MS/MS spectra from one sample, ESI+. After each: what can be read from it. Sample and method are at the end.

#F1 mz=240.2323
strong (>30%): 222.2217 [C15H28N+ (H2O lost)] 240.2322 [C15H30NO+ (precursor)] 205.1952 [C15H25+ (H2O + NH3 lost)]
medium (5-30%): 109.1010 [C8H13+] 95.0855 [C7H11+] 149.1325 123.1166 [C9H15+] 135.1169 81.0704 [C6H9+] 121.1013 [C9H13+]
weak (<5%): 177.0932 106.0502 191.7793 107.0852
Annotation: Ion formula C15H30NO+; adduct and structure open. Retention 205 s.

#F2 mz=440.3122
strong (>30%): 172.0966 [C8H14NO3+] 260.1968 [C12H26N3O3+] 243.1703 [C12H23N2O3+] 440.3120 [C23H42N3O5+ (precursor)]
medium (5-30%): 181.1222 [C11H17O2+] 189.1231 [C8H17N2O3+] 422.3014 [C23H40N3O4+ (H2O lost)] 111.0441 [C6H7O2+] 154.0861 [C8H12NO2+] 163.1118 [C11H15O+]
weak (<5%): 145.1011 135.1163 404.2888 125.0594 423.2871 126.0544 171.1126
Annotation: Likely formula C23H41N3O5 ([M+H]+, ion C23H42N3O5+). Retention 186 s.

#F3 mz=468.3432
strong (>30%): 316.2595 [C16H34N3O3+] 468.3430 [C25H46N3O5+ (precursor)] 153.0910 [C9H13O2+]
medium (5-30%): 299.2331 [C16H31N2O3+] 111.0441 [C6H7O2+] 242.1750 [C13H24NO3+] 112.1121 [C7H14N+] 192.1382 [C12H18NO+] 450.3322 [C25H44N3O4+ (H2O lost)]
weak (<5%): 297.2169 298.2485 84.0809 129.1386 259.2017 228.1592 224.1651
Annotation: Likely formula C25H45N3O5 ([M+H]+, ion C25H46N3O5+). Retention 194 s.

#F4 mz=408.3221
strong (>30%): 408.3217 [C23H42N3O3+ (precursor)] 154.0862 [C8H12NO2+] 391.2955 [C23H39N2O3+ (NH3 lost)] 320.2217 [C19H30NO3+ (C4H12N2 lost)] 263.1643 [C16H23O3+] 171.1128 [C8H15N2O2+]
medium (5-30%): 112.1121 [C7H14N+] 112.0756 [C6H10NO+] 337.2486 [C19H33N2O3+ (C4H9N lost)] 235.1688 [C15H23O2+] 126.0550 [C6H8NO2+] 153.1026 [C8H13N2O+] 98.0600 [C5H8NO+] 110.0960 [C7H12N+]
weak (<5%): 319.2368 [C19H31N2O2+ (C4H11NO lost)] 90.9764 242.1857 264.1946 84.0809 193.1227 390.3114 225.1592 126.0911 304.2269 220.9352 221.1523 100.0754
Annotation: Likely formula C23H41N3O3 ([M+H]+, ion C23H42N3O3+). Retention 202 s.

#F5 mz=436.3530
strong (>30%): 436.3529 [C25H46N3O3+ (precursor)]
medium (5-30%): 112.1120 [C7H14N+] 419.3269 [C25H43N2O3+ (NH3 lost)] 84.0809 [C5H10N+] 418.3421 [C25H44N3O2+ (H2O lost)] 129.1381 [C7H17N2+] 170.1173 [C9H16NO2+]
weak (<5%): 389.3152 [C24H41N2O2+ (CH5NO lost)] 209.1646 [C12H21N2O+] 298.2477 [C16H32N3O2+] 224.1638 [C13H22NO2+] 290.2120 [C18H28NO2+] 90.9765 124.1115 [C8H14N+] 210.1490 [C12H20NO2+] 379.2991 281.2240 [C16H29N2O2+] 75.0919 [C3H11N2+] 362.2679 [C22H36NO3+ (C3H10N2 lost)] 227.1751 [C12H23N2O2+] 149.0241 [C8H5O3+] 165.0911 [C10H13O2+] 415.1713 305.3600 176.1660 106.1208 104.0106
Annotation: Likely formula C25H45N3O3 ([M+H]+, ion C25H46N3O3+). Retention 213 s.

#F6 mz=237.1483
strong (>30%): 237.1483 [C14H21O3+ (precursor)]
medium (5-30%): 159.1168 [C12H15+ (C2H6O3 lost)] 181.0855 [C10H13O3+ (C4H8 lost)] 219.1377 [C14H19O2+ (H2O lost)] 177.1272 [C12H17O+ (C2H4O2 lost)] 163.0752 [C10H11O2+ (C4H10O lost)]
weak (<5%): 120.0586 118.0435 137.0594 [C8H9O2+] 135.0805 [C9H11O+] 121.0646 [C8H9O+] 161.0961 [C11H13O+ (C3H8O2 lost)] 131.0850 [C10H11+] 106.9473 173.1318 [C13H17+ (CH2O2 + H2O lost)] 109.0649 [C7H9O+] 139.0750 [C8H11O2+ (C6H10O lost)] 93.0699 [C7H9+] 85.0283 [C4H5O2+] 99.0440 [C5H7O2+] 81.0699 [C6H9+] 201.1269 [C14H17O+ (2 H2O lost)] 144.0932 107.0853 [C8H11+] 119.0852 [C9H11+] 133.1015 [C10H13+] 153.0906 [C9H13O2+ (C5H8O lost)] 191.1423 [C13H19O+ (CH2O2 lost)]
Annotation: Ion formula C14H21O3+; adduct and structure open. Retention 200 s.

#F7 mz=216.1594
strong (>30%): 198.1487 [C11H20NO2+ (H2O lost)]
medium (5-30%): 135.1167 [C10H15+ (CH7NO3 lost)] 152.1433 [C10H18N+ (CH2O2 + H2O lost)] 153.1273 [C10H17O+ (CH5NO2 lost)] 170.1540 [C10H20NO+ (CH2O2 lost)] 107.0854 [C8H11+] 198.1851 97.0648 [C6H9O+]
weak (<5%): 180.1382 [C11H18NO+ (2 H2O lost)] 93.0698 [C7H9+] 163.1116 [C11H15O+ (2 H2O + NH3 lost)] 181.1221 95.0854 81.0700 100.0757 111.1170 111.0804 121.1010 199.1331 157.0258
Annotation: Likely formula C11H21NO3 ([M+H]+, ion C11H22NO3+). Retention 184 s.
Candidates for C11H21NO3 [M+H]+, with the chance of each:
- 11-amino-11-oxoundecanoic acid, NC(=O)CCCCCCCCCC(=O)O (in silico), p=19%
- 11-amino-2-oxoundecanoic acid, NCCCCCCCCCC(=O)C(=O)O, p=3%
- none of these, p=78%

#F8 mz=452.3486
strong (>30%): 452.3481 [C25H46N3O4+ (precursor)]
medium (5-30%): 200.1760 [C10H22N3O+] 187.1676 435.3215 [C25H43N2O4+ (NH3 lost)] 170.1409 112.1121 [C7H14N+] 113.0834
weak (<5%): 131.1175 [C6H15N2O+] 378.2654 [C22H36NO4+ (C3H10N2 lost)] 112.0754 [C6H10NO+] 219.1565 143.1177 [C7H15N2O+] 183.1491 [C10H19N2O+] 228.2069 [C12H26N3O+] 84.0808 [C5H10N+] 424.3521 [C24H46N3O3+ (CO lost)] 224.1648 [C13H22NO2+] 157.1339 [C8H17N2O+]
Annotation: Best ion formula, uncertain: C25H46N3O4+. Retention 202 s.

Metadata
Organism or sample type: Tunicata
MS platform: 6545 Q-TOF LC/MS
Preparation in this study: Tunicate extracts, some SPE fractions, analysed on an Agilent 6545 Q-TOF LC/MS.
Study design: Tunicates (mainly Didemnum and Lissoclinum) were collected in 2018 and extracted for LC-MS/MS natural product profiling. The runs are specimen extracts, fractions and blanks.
Method: Agilent 6545 Q-TOF LC/MS
Material: tunicate
Data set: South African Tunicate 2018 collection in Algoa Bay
